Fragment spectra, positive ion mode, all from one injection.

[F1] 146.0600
m_z = 104.044 rel_int = 100
m_z = 117.051 rel_int = 141
m_z = 118.053 rel_int = 158
m_z = 119.012 rel_int = 129
m_z = 119.975 rel_int = 123
m_z = 124.007 rel_int = 94
m_z = 127.038 rel_int = 100
m_z = 128.049 rel_int = 2082 annotation = C9H6N+ loss of H2O
m_z = 138.152 rel_int = 94
m_z = 146.059 rel_int = 9999 annotation = precursor
Annotation: Ion formula C9H8NO+; adduct and structure open. May be an in-source fragment. tR 2.2 min.

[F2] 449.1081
m_z = 140.065 rel_int = 808
m_z = 185.166 rel_int = 460
m_z = 215.037 rel_int = 634
m_z = 255.064 rel_int = 729 annotation = C15H11O4+ loss of C6H10O7
m_z = 278.019 rel_int = 586
m_z = 282.059 rel_int = 745
m_z = 282.116 rel_int = 523
m_z = 283.058 rel_int = 1030 annotation = C16H11O5+ loss of C5H10O6
m_z = 299.015 rel_int = 618
m_z = 299.053 rel_int = 3486 annotation = C16H11O6+ loss of C5H10O5
m_z = 300.061 rel_int = 1743
m_z = 311.059 rel_int = 1489 annotation = C10H15O11+ loss of C11H6
m_z = 329.003 rel_int = 539
m_z = 329.068 rel_int = 3073 annotation = C17H13O7+ loss of C4H8O4
m_z = 330.069 rel_int = 1030
m_z = 353.065 rel_int = 1553 annotation = C19H13O7+ loss of C2H8O4
m_z = 378.120 rel_int = 507
m_z = 408.016 rel_int = 507
m_z = 414.099 rel_int = 983
m_z = 429.267 rel_int = 491
m_z = 431.097 rel_int = 1600 annotation = C21H19O10+ loss of H2O
m_z = 449.110 rel_int = 9999 annotation = precursor
Annotation: Ion formula C21H21O11+; adduct and structure open. tR 2.3 min.

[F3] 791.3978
m_z = 168.037 rel_int = 1471 annotation = C4H7N3NaO3+
m_z = 255.125 rel_int = 371
m_z = 376.415 rel_int = 401
m_z = 407.117 rel_int = 773
m_z = 407.195 rel_int = 9999
m_z = 408.198 rel_int = 1887
m_z = 409.198 rel_int = 431
m_z = 427.181 rel_int = 431
m_z = 438.690 rel_int = 475
m_z = 449.674 rel_int = 446
m_z = 498.891 rel_int = 416
m_z = 500.139 rel_int = 446
m_z = 509.006 rel_int = 386
m_z = 532.701 rel_int = 371
m_z = 561.139 rel_int = 475
m_z = 639.877 rel_int = 386
m_z = 652.388 rel_int = 371
m_z = 670.751 rel_int = 401
m_z = 685.806 rel_int = 475
m_z = 686.030 rel_int = 446
m_z = 693.971 rel_int = 475
m_z = 701.709 rel_int = 371
Annotation: Likely formula C22H28N2O4 ([2M+Na]+, ion C44H56N4NaO8+). This ion alone may not settle the call. tR 3.2 min.

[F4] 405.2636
m_z = 95.082 rel_int = 1455
m_z = 151.117 rel_int = 1212
m_z = 195.117 rel_int = 2394 annotation = C15H15+
m_z = 197.133 rel_int = 1758 annotation = C15H17+
m_z = 209.135 rel_int = 3061
m_z = 251.170 rel_int = 1121
m_z = 305.234 rel_int = 3091 annotation = C16H33O5+ loss of C8H4
m_z = 323.241 rel_int = 4362
m_z = 324.237 rel_int = 1182
m_z = 333.224 rel_int = 1333 annotation = C24H29O+ loss of H8O4
m_z = 348.010 rel_int = 1243
m_z = 351.232 rel_int = 4938 annotation = C24H31O2+ loss of 3 H2O
m_z = 352.239 rel_int = 1666
m_z = 353.244 rel_int = 1091
m_z = 369.244 rel_int = 9999 annotation = C24H33O3+ loss of 2 H2O
m_z = 370.243 rel_int = 2849
m_z = 371.257 rel_int = 1121
m_z = 387.251 rel_int = 7001 annotation = C24H35O4+ loss of H2O
m_z = 388.250 rel_int = 1970
m_z = 389.266 rel_int = 1909
m_z = 390.281 rel_int = 1182
m_z = 405.262 rel_int = 2636 annotation = precursor
Annotation: Ion formula C24H37O5+; adduct and structure open. Likely class: Steroids and steroid derivatives. tR 4.0 min.

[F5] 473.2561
m_z = 101.073 rel_int = 1077
m_z = 121.051 rel_int = 903 annotation = C4H9O4+
m_z = 121.102 rel_int = 1077 annotation = C9H13+
m_z = 123.116 rel_int = 2326 annotation = C9H15+
m_z = 124.079 rel_int = 1007
m_z = 133.101 rel_int = 1944 annotation = C10H13+
m_z = 161.134 rel_int = 1841
m_z = 163.150 rel_int = 1423
m_z = 164.156 rel_int = 903
m_z = 175.145 rel_int = 937
m_z = 207.135 rel_int = 972
m_z = 242.204 rel_int = 1042
m_z = 257.003 rel_int = 1042
m_z = 321.191 rel_int = 1007 annotation = C15H29O7+ loss of C9H12S
m_z = 330.903 rel_int = 937
m_z = 331.213 rel_int = 1493 annotation = C17H31O6+ loss of C7H10OS
m_z = 357.284 rel_int = 9999 annotation = C21H41O2S+ loss of C3O5
m_z = 358.274 rel_int = 3610
m_z = 363.271 rel_int = 1007
m_z = 375.288 rel_int = 1909 annotation = C24H39O3+ loss of H2O4S
m_z = 397.246 rel_int = 1007
m_z = 425.009 rel_int = 1042
Annotation: Likely formula C24H40O7S ([M+H]+, ion C24H41O7S+). Likely class: Steroids and steroid derivatives. tR 4.4 min.
Chance of each structure for C24H40O7S [M+H]+: 0.05 CC(CCC(=O)O)C1CCC2C3CCC4CC(OS(=O)(=O)O)CCC4(C)C3CC(O)C12C | 0.05 Chenodeoxycholic acid sulfate, CC(CCC(=O)O)C1CCC2C3C(OS(=O)(=O)O)CC4CC(O)CCC4(C)C3CCC12C | 0.03 Ursodeoxycholic acid 3-sulfate, CC(CCC(=O)O)C1CCC2C3C(O)CC4CC(OS(=O)(=O)O)CCC4(C)C3CCC12C | 0.87 something else

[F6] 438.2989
m_z = 83.083 rel_int = 354
m_z = 89.010 rel_int = 496
m_z = 98.097 rel_int = 354 annotation = C6H12N+
m_z = 141.072 rel_int = 340
m_z = 155.009 rel_int = 1034
m_z = 161.011 rel_int = 354
m_z = 266.284 rel_int = 5082 annotation = C18H36N+ loss of C3H9O6P
m_z = 267.293 rel_int = 906
m_z = 281.150 rel_int = 411 annotation = C12H26O5P+ loss of C9H19NO
m_z = 284.291 rel_int = 652
m_z = 285.297 rel_int = 652
m_z = 291.004 rel_int = 354
m_z = 294.120 rel_int = 666
m_z = 299.259 rel_int = 510 annotation = C18H35O3+ loss of C3H10NO3P
m_z = 364.273 rel_int = 524
m_z = 376.035 rel_int = 368
m_z = 377.162 rel_int = 425
m_z = 420.297 rel_int = 510
m_z = 423.331 rel_int = 467
m_z = 436.271 rel_int = 411
m_z = 436.338 rel_int = 382
m_z = 438.300 rel_int = 9999 annotation = precursor
Annotation: Ion formula C21H45NO6P+; adduct and structure open. tR 6.3 min.

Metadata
Source: Homo sapiens
Instrument: impact
Run details: time: day 2; clinical group: healthy; material: feces; extract: ethanol-water (9:1); method: C18 reverse phase, ESI positive, Maxis Impact HD
Study: Malawi Legume Study
